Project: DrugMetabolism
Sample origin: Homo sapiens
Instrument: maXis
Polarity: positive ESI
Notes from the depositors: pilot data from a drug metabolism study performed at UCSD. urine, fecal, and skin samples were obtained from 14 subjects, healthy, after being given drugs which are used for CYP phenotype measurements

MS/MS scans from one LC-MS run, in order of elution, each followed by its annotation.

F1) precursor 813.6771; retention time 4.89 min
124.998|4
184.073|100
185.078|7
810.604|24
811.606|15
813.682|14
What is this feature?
Ion C47H94N2O6P+, likely [M+H]+ of C47H93N2O6P; structure open. Likely class: Sphingolipids. (p = 0.93)

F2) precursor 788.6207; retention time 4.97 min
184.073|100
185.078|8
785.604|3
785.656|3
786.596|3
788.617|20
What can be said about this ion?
Ion C44H87NO8P+, likely [M+H]+ of C44H86NO8P; structure open. Likely class: Glycerophospholipids. (p = 0.98)

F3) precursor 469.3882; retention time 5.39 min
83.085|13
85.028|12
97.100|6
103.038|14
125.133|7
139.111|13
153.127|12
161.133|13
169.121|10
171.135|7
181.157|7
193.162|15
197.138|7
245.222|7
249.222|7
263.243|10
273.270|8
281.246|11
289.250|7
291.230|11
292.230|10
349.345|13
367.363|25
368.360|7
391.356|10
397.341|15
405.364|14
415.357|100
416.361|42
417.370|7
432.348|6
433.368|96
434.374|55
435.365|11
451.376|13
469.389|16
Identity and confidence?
Ion formula probably C28H53O5+. (p = 0.74).
Annotated peaks: m/z 469.389 C28H53O5+ (precursor); m/z 451.376 C28H51O4+; m/z 433.368 C28H49O3+; m/z 415.357 C28H47O2+; m/z 397.341 C28H45O+; m/z 391.356 C26H47O2+; m/z 349.345 C24H45O+; m/z 281.246 C18H33O2+; m/z 249.222 C17H29O+; m/z 181.157 C12H21O+; m/z 169.121 C10H17O2+; m/z 161.133 C12H17+; m/z 153.127 C10H17O+; m/z 139.111 C9H15O+; m/z 125.133 C9H17+; m/z 103.038 C4H7O3+; m/z 97.100 C7H13+; m/z 85.028 C4H5O2+; m/z 83.085 C6H11+

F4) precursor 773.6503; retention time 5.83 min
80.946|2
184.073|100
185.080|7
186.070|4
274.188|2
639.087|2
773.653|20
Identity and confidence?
Lipid: SM 39:1;O2 (C44H89N2O6P, [M+H]+).
Annotated peaks: m/z 773.653 C44H90N2O6P+ (precursor); m/z 184.073 C5H15NO4P+

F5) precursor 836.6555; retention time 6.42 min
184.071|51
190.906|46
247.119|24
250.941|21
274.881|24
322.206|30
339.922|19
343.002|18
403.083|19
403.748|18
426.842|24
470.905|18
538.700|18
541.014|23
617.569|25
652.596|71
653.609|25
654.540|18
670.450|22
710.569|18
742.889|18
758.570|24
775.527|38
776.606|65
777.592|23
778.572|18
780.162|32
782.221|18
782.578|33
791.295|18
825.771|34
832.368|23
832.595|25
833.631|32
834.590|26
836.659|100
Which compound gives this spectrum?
The ion is best explained as C49H91NO7P+.
Annotated peaks: m/z 836.659 C49H91NO7P+ (precursor); m/z 778.572 C45H81NO7P+; m/z 184.071 C5H15NO4P+

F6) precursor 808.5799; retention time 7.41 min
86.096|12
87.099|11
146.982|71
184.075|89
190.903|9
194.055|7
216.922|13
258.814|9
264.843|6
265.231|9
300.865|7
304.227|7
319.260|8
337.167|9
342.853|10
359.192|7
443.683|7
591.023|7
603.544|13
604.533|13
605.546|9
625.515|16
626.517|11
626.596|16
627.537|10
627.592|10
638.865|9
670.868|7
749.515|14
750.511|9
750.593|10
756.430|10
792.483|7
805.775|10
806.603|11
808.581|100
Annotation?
Composition C44H84NNaO8P+; not identified further. Likely class: Glycerophospholipids. Another ion of the same compound would help confirm this. (p = 0.91).
Annotated peaks: m/z 808.581 C44H84NNaO8P+ (precursor); m/z 304.227 C19H30NO2+; m/z 184.075 C12H10NO+; m/z 146.982 C2H5NaO4P+; m/z 86.096 C5H12N+
